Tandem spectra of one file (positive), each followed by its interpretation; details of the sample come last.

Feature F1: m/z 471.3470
(468.2299, 111)  (435.3232, 112)(C30H43O2+)  (426.3451, 100)  (425.3419, 99)(C29H45O2+)  (408.3320, 169)  (407.3265, 143)  (389.3193, 125)(C29H41+)  (343.2638, 72)(C23H35O2+)  (223.1693, 235)(C14H23O2+)  (219.1717, 110)  (213.1618, 187)  (205.1594, 963)(C14H21O+)  (203.1823, 337)  (202.1654, 116)  (201.1628, 1000)(C15H21+)  (199.1488, 95)(C15H19+)  (189.1649, 313)  (187.1511, 463)  (185.1322, 137)(C14H17+)  (177.1645, 150)(C13H21+)  (175.1514, 142)  (173.1305, 92).
-> Likely formula C30H46O4 ([M+H]+, ion C30H47O4+). (p = 0.90). RT 5.8 min.

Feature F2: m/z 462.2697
(446.2427, 302)  (445.2441, 765)(C22H37O9+)  (401.2201, 79)  (364.3572, 70)  (346.1648, 75)(C19H24NO5+)  (345.1532, 607)(C16H25O8+)  (308.9998, 57)  (303.1594, 56)  (273.2387, 46)  (273.1702, 67)(C14H25O5+)  (256.1757, 83)  (255.1588, 599)(C14H23O4+)  (244.1226, 54)  (227.1435, 54)(C16H19O+)  (221.0831, 62)  (218.1123, 197)  (217.1085, 1000)(C13H15NO2+•)  (213.1647, 50)  (211.1348, 229)(C15H17N+•)  (191.1400, 51)  (173.1149, 53)  (173.0791, 174).
-> The ion is C22H40NO9+. Class: Carboxylic acids and derivatives. (p = 0.96). RT 5.8 min.

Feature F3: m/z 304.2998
(304.2984, 552)(C21H38N+ (precursor))  (302.2461, 124)  (279.9223, 40)  (273.2431, 77)  (246.1789, 40)  (243.0950, 33)  (221.2041, 37)  (221.1763, 34)  (219.1563, 38)  (213.2402, 306)  (212.2378, 1000)(C14H30N+)  (202.1606, 39)  (194.1265, 56)  (192.1322, 64)  (172.9560, 48).
-> The ion is C21H38N+. (p = 0.94). RT 6.6 min.

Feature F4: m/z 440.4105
(440.4068, 203)(C27H54NO3+ (precursor))  (366.3373, 34)  (342.3290, 36)  (341.3231, 227)  (340.3217, 1000)(C21H42NO2+)  (326.3011, 34)  (300.2896, 103)(C18H38NO2+)  (284.2659, 118)  (283.2641, 610)(C18H35O2+).
-> Likely formula C27H53NO3 ([M+H]+, ion C27H54NO3+). Class: Fatty Acyls. (p = 0.94). RT 7.4 min.
Ranked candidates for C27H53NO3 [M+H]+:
- CCCCCCCCCCCCCCCC(=O)OCCN1C(C)(C)CC(O)CC1(C)C (in silico): 21%
- something else: 79%

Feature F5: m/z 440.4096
(440.4073, 211)(C27H54NO3+ (precursor))  (341.3256, 230)  (340.3210, 1000)(C21H42NO2+)  (301.2884, 30)  (300.2872, 118)  (284.2673, 127)  (283.2631, 863)(C18H35O2+)  (239.1065, 53).
-> Likely formula C27H53NO3 ([M+H]+, ion C27H54NO3+). Class: Fatty Acyls. (p = 0.95). RT 7.4 min.
Ranked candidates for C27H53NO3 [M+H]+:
- CCCCCCCCCCCCCCCC(=O)OCCN1C(C)(C)CC(O)CC1(C)C (in silico): 21%
- something else: 79%

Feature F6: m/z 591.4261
(589.4283, 310)  (429.3711, 34)  (413.3718, 36)  (412.3670, 290)  (411.3618, 1000)(C29H47O+).
-> Likely formula C35H58O7 ([M+H]+, ion C35H59O7+). (p = 0.95). RT 8.0 min.
Ranked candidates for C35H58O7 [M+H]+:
- CCC(CCC(C)C1CCC2C3C(=O)C=C4CC(OC5OC(CO)C(O)C(O)C5O)CCC4(C)C3CCC12C)C(C)C: 47%
- something else: 53%

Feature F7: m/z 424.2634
(422.3800, 34)  (392.2086, 50)  (391.2063, 77)  (330.1982, 34)  (329.1893, 206)(C24H25O+)  (302.1647, 62)  (301.1590, 128)(C22H21O+)  (252.1449, 215)  (251.1427, 1000)(C18H19O+)  (232.0971, 69)  (225.1259, 112)  (223.1111, 237)(C16H15O+)  (223.0518, 65)  (193.0788, 64).
-> Likely formula C30H30O ([M+NH4]+, ion C30H34NO+). (p = 0.92). RT 8.2 min.
Ranked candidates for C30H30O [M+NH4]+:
- 2,4,6-tris(1-phenylethyl)phenol, CC(c1ccccc1)c1cc(C(C)c2ccccc2)c(O)c(C(C)c2ccccc2)c1: 29%
- 2,3,6-tris(1-phenylethyl)phenol, CC(c1ccccc1)c1ccc(C(C)c2ccccc2)c(C(C)c2ccccc2)c1O: 8%
- 2,4,5-tris(1-phenylethyl)phenol, CC(c1ccccc1)c1cc(C(C)c2ccccc2)c(C(C)c2ccccc2)cc1O: 7%
- something else: 56%

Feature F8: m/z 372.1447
(372.1455, 381)(C21H26NOS2+ (precursor))  (354.3593, 31)  (318.0811, 71)  (317.0871, 81)  (317.0314, 33)  (316.0822, 1000)(C17H18NOS2+)  (261.0264, 85)  (260.0198, 251)(C13H10NOS2+)  (245.0525, 35)  (193.0978, 33)  (191.1482, 59)  (187.1268, 44).
-> Likely formula C21H25NOS2 ([M+H]+, ion C21H26NOS2+). (p = 0.90). RT 8.3 min.
Ranked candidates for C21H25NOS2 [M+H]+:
- CC(C)(C)c1cc(Sc2nc3ccccc3s2)cc(C(C)(C)C)c1O (in silico): 19%
- CC(C)(C)c1cc(Sc2nc3ccccc3s2)c(O)c(C(C)(C)C)c1 (in silico): 4%
- something else: 77%

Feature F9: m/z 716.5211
(714.4023, 40)  (713.4399, 31)  (659.4326, 38)  (658.4346, 38)  (578.5548, 40)  (577.5166, 273)(C37H69O4+)  (576.5058, 311)  (575.5016, 1000)(C37H67O4+)  (573.4815, 68)  (418.2766, 32)  (389.2173, 34)  (334.1625, 32)  (312.1516, 36)  (306.2809, 94)  (282.2816, 109)  (273.1842, 30)  (263.2350, 66)  (262.2230, 32)  (262.1518, 32)  (239.2358, 44)(C16H31O+)  (195.0070, 35).
-> Lipid: PE 34:2 (C39H74NO8P, [M+H]+). RT 8.6 min.

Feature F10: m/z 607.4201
(605.2752, 308)  (576.5952, 52)  (565.2244, 48)  (549.3596, 46)  (457.1163, 48)  (432.2711, 46)  (398.3929, 55)  (386.3880, 67)  (378.2791, 53)  (318.2777, 46)  (315.1897, 46)  (307.1100, 46)  (303.3042, 52)(C22H39+)  (287.1993, 64)(C19H27O2+)  (242.8852, 56)  (241.1055, 57)  (219.1015, 50)(C13H15O3+)  (213.9559, 46)  (202.9829, 58)  (179.0622, 96)  (178.0597, 200)  (177.0550, 1000)(C10H9O3+).
-> The ion is C35H59O8+. (p = 0.94). RT 9.0 min.

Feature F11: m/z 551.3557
(551.3521, 1000)(C29H52NaO8+ (precursor))  (549.3416, 177)  (509.2469, 42)  (502.3314, 49)  (493.3538, 78)(C29H49O6+)  (492.3317, 142)  (491.3364, 522)(C29H47O6+)  (445.3818, 59)  (444.2673, 41)  (439.2290, 282)(C21H36NaO8+)  (437.2069, 98)  (380.2154, 49)  (379.2075, 262)(C19H32NaO6+)  (327.1048, 48)(C13H20NaO8+)  (305.1711, 42)(C16H26NaO4+)  (299.0636, 60)  (293.1646, 47)  (268.0850, 39)  (224.0580, 46)  (186.0806, 39)  (185.0817, 355)  (173.0108, 49).
-> Likely formula C29H52O8 ([M+Na]+, ion C29H52NaO8+). (p = 0.93). RT 9.0 min.

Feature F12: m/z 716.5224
(714.4767, 41)  (599.5104, 80)  (599.4194, 53)(C37H60O4P+)  (578.5181, 39)  (577.5102, 132)  (576.5049, 450)  (575.5033, 1000)(C37H67O4+)  (570.3854, 46)  (393.1320, 32)  (377.3037, 45)(C24H41O3+)  (365.3587, 69)  (364.3571, 86)(C24H46NO+)  (337.2687, 61)  (313.2727, 76)(C19H37O3+)  (306.2051, 34)  (282.2719, 53)  (263.2409, 41)  (246.2344, 38)  (239.2348, 66).
-> Level 3: PE 34:2 | C39H74NO8P | [M+H]+. Only the total of carbons and double bonds is known. RT 9.2 min.

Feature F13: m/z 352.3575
(352.3576, 108)(C23H46NO+ (precursor))  (271.2823, 195)  (270.2791, 1000)(C17H36NO+)  (199.9665, 323).
-> Likely formula C23H45NO ([M+H]+, ion C23H46NO+). (p = 0.91). RT 9.4 min.
Ranked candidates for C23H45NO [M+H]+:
- N-cyclohexylheptadecanamide, CCCCCCCCCCCCCCCCC(=O)NC1CCCCC1: 25%
- CCCCCCCCCCCCCCCC(=O)N(C)C1CCCCC1 (in silico): 4%
- something else: 71%

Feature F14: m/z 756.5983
(576.5334, 72)(C37H70NO3+)  (560.5388, 93)(C37H70NO2+)  (559.5335, 45)  (558.5243, 141)(C37H68NO2+)  (447.1418, 41)  (396.3477, 77)(C24H46NO3+)  (367.3449, 32)  (366.3388, 57)  (338.3026, 37)  (300.2900, 189)(C18H38NO2+)  (295.0846, 36)  (294.2790, 63)(C19H36NO+)  (277.2707, 158)  (276.2688, 1000)(C19H34N+)  (260.2413, 42)  (259.2418, 137)(C19H31+)  (184.0748, 40).
-> Likely formula C43H81NO9 ([M+H]+, ion C43H82NO9+). Class: Sphingolipids. (p = 0.97). RT 10.2 min.

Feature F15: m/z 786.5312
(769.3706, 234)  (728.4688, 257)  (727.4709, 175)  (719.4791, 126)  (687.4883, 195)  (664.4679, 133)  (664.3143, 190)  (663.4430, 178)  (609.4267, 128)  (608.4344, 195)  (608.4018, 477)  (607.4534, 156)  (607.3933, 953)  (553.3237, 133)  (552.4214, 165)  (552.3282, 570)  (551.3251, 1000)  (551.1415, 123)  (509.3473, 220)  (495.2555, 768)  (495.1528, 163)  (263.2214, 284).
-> Unassigned. RT 11.3 min.

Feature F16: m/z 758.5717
(756.6240, 228)  (756.5112, 224)  (700.6084, 214)  (690.6108, 427)  (663.4406, 238)  (650.4630, 498)  (604.4582, 263)  (575.4924, 217)  (537.0028, 210)  (530.3836, 324)(C25H57NO8P+)  (520.3438, 320)  (471.2960, 263)  (441.2552, 260)  (362.1871, 263)(C20H29NO3P+)  (315.3056, 263)(C23H39+)  (308.2625, 238)  (307.2574, 349)  (305.1786, 260)(C21H23NO+•)  (287.1623, 342)(C11H28O6P+)  (283.2606, 961)  (259.2412, 278)(C19H31+)  (184.0738, 1000)(C5H15NO4P+).
-> [M+H]+ of PC 34:2, C42H80NO8P (rule-based lipid annotation). RT 11.9 min.

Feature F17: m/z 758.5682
(758.5630, 159)(C42H81NO8P+ (precursor))  (756.5198, 87)  (755.5241, 103)  (710.6448, 45)  (639.4909, 42)(C41H68O3P+)  (589.4770, 43)  (576.5029, 78)  (574.4949, 51)  (573.4810, 40)  (359.0305, 51)  (349.2000, 43)(C20H29O5+)  (337.2845, 63)  (317.2496, 40)  (299.2600, 40)  (295.2189, 46)  (283.2652, 60)  (272.9527, 53)  (264.2752, 40)  (240.2394, 44)  (185.0789, 44)  (184.1108, 108)  (184.0733, 1000)(C5H15NO4P+).
-> Lipid: PC 34:2 (C42H80NO8P, [M+H]+). Sum composition; the individual chains are not resolved. RT 12.1 min.

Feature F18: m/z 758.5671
(758.5644, 56)(C42H81NO8P+ (precursor))  (739.6673, 39)  (589.4971, 59)  (584.2060, 40)  (577.5176, 57)(C37H69O4+)  (576.5017, 321)  (575.5007, 562)(C37H67O4+)  (549.7518, 42)  (538.4400, 38)  (524.4702, 46)  (519.3531, 38)  (508.2260, 46)  (441.0270, 42)  (360.2780, 44)  (313.2657, 45)  (263.2344, 76)  (239.2340, 82)  (239.0931, 39)  (221.0851, 37)  (185.0757, 52)  (184.1314, 40)  (184.0734, 1000)(C5H15NO4P+).
-> phosphatidylcholine; PC 34:2; C42H80NO8P; [M+H]+. RT 12.2 min.

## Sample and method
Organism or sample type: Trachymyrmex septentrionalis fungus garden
MS platform: maXis
Method: C18 reversed phase, ESI, maXis Q-TOF
Material: fungus garden
Extract: dichloromethane/methanol
Dataset: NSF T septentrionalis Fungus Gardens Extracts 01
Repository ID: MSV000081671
